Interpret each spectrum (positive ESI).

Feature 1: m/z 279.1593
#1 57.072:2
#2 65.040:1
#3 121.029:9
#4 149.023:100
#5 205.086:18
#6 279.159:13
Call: C16H23O4+; most likely C16H22O4 as [M+H]+. No structure assigned. Class: Benzene and substituted derivatives. Estimated probability 0.91. RT 453 s.
Peaks:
  121.029 C7H5O2+
  149.023 C8H5O3+
  205.086 C12H13O3+
  279.159 C16H23O4+ (precursor)
Candidates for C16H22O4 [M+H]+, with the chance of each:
  Octyl hydrogen phthalate, CCCCCCCCOC(=O)c1ccccc1C(=O)O 30%
  Dibutyl phthalate, CCCCOC(=O)c1ccccc1C(=O)OCCCC 12%
  Diisobutyl phthalate, CC(C)COC(=O)c1ccccc1C(=O)OCC(C)C 5%
  Butyl isobutyl phthalate, CCCCOC(=O)c1ccccc1C(=O)OCC(C)C 4%
  not listed 49%

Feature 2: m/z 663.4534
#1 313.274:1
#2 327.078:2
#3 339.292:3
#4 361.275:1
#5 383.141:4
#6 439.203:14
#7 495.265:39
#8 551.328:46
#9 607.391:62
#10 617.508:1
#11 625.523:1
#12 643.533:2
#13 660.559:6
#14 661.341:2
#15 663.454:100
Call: [M+H]+, C42H63O4P, CC(C)(C)c1ccc(OP(=O)(Oc2ccc(C(C)(C)C)cc2C(C)(C)C)Oc2ccc(C(C)(C)C)cc2C(C)(C)C)c(C(C)(C)C)c1, Tris(2,4-di-tert-butylphenyl)phosphate [level 2]. RT 454 s.
Peaks:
  383.141 C22H24O4P+
  439.203 C26H32O4P+
  495.265 C30H40O4P+
  551.328 C34H48O4P+
  607.391 C38H56O4P+
  663.454 C42H64O4P+ (precursor)

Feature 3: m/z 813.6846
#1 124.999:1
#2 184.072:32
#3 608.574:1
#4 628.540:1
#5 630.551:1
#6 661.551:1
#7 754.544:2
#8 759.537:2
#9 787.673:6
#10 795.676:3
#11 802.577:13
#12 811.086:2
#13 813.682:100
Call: sphingomyelin; SM 42:2;O2; C47H93N2O6P; [M+H]+. RT 457 s.
Peaks:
  184.072 C5H15NO4P+
  787.673 C45H92N2O6P+
  795.676 C47H92N2O5P+
  813.682 C47H94N2O6P+ (precursor)

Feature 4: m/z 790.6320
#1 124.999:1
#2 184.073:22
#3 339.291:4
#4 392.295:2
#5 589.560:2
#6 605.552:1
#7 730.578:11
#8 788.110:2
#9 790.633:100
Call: Lipid: PC 36:0 (C44H88NO8P, [M+H]+). RT 458 s.
Peaks:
  184.073 C5H15NO4P+
  392.295 C27H38NO+
  730.578 C41H81NO7P+
  790.633 C44H89NO8P+ (precursor)

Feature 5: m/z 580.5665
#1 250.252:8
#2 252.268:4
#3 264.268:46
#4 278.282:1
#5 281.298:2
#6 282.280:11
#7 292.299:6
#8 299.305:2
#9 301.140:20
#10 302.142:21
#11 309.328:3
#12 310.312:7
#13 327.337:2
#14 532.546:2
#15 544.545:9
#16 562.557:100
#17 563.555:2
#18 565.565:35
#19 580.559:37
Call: Head-group and chain ions give ceramide: Cer 18:1;O2/19:0, C37H73NO3, [M+H]+. RT 461 s.
Peaks:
  250.252 C17H32N+
  264.268 C18H34N+
  282.280 C18H36NO+
  292.299 C20H38N+
  310.312 C20H40NO+
  544.545 C37H70NO+
  562.557 C37H72NO2+
  580.559 C37H74NO3+ (precursor)

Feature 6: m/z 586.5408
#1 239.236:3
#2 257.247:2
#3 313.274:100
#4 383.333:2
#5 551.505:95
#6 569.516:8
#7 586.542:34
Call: diacylglycerol; DG 16:0_16:0; C35H68O5; [M+NH4]+. The spectrum gives chain length, not branching or attachment site. RT 469 s.
Peaks:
  313.274 C19H37O3+
  551.505 C35H67O4+
  569.516 C35H69O5+
  586.542 C35H72NO5+ (precursor)

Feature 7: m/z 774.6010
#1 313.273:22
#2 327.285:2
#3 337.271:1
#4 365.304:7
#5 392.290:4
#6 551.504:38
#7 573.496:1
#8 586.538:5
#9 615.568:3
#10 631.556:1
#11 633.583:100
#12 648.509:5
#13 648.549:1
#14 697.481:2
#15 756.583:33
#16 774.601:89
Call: Level 3: PE 38:1 | C43H84NO8P | [M+H]+. Only the total of carbons and double bonds is known. RT 469 s.
Peaks:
  313.273 C19H37O3+
  365.304 C23H41O3+
  551.504 C35H67O4+
  586.538 C35H72NO5+
  633.583 C41H77O4+
  774.601 C43H85NO8P+ (precursor)

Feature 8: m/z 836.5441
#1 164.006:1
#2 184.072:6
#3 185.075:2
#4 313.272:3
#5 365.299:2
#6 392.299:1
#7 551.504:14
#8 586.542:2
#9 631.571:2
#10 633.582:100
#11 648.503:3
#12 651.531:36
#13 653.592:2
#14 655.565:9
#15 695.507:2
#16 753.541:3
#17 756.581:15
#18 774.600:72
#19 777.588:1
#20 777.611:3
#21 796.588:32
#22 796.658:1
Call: Level 3: PS 40:6 | C46H78NO10P | [M+H]+. RT 469 s.
Peaks:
  551.504 C35H67O4+
  655.565 C43H75O4+
  756.581 C46H78NO7+

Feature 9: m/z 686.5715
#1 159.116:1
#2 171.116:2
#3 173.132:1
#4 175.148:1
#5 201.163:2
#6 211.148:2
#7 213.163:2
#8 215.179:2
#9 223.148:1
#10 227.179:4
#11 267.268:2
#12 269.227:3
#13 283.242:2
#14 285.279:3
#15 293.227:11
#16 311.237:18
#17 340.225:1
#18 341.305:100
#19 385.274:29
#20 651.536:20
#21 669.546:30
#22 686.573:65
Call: diacylglycerol; DG 18:0_22:6; C43H72O5; [M+NH4]+. Double-bond positions are not determined. RT 475 s.
Peaks:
  293.227 C22H29+
  311.237 C22H31O+
  341.305 C21H41O3+
  385.274 C25H37O3+
  651.536 C43H71O4+
  669.546 C43H73O5+
  686.573 C43H76NO5+ (precursor)

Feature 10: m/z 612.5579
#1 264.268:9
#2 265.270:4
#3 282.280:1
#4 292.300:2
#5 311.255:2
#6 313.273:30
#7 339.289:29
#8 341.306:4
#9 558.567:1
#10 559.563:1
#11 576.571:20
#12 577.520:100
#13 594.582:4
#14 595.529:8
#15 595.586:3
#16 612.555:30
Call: Level 3: DG 16:0_18:1 | C37H70O5 | [M+NH4]+. RT 479 s.
Peaks:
  264.268 C18H34N+
  313.273 C19H37O3+
  339.289 C21H39O3+
  577.520 C37H69O4+
  595.529 C37H71O5+
  612.555 C37H74NO5+ (precursor)

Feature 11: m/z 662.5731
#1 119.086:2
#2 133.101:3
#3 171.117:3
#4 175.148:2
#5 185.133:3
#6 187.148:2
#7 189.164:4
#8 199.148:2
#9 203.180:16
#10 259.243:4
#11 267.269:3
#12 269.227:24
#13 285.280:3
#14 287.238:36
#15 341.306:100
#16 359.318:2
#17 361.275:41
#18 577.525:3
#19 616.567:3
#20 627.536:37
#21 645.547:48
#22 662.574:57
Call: Head-group and chain ions give diacylglycerol: DG 18:0_20:4, C41H72O5, [M+NH4]+. RT 480 s.
Peaks:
  189.164 C14H21+
  203.180 C15H23+
  269.227 C20H29+
  287.238 C20H31O+
  341.306 C21H41O3+
  361.275 C23H37O3+
  627.536 C41H71O4+
  645.547 C41H73O5+
  662.574 C41H76NO5+ (precursor)

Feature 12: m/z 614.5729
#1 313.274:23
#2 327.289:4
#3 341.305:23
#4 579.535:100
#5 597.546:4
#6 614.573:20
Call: Level 3: DG 16:0_18:0 | C37H72O5 | [M+NH4]+. RT 502 s.
Peaks:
  313.274 C19H37O3+
  341.305 C21H41O3+
  579.535 C37H71O4+
  614.573 C37H76NO5+ (precursor)

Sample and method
Organism or sample type: Mus musculus
This injection: sex: male; material: retinal tissue; time: 1 year old; method: QTOF positive mode
Study: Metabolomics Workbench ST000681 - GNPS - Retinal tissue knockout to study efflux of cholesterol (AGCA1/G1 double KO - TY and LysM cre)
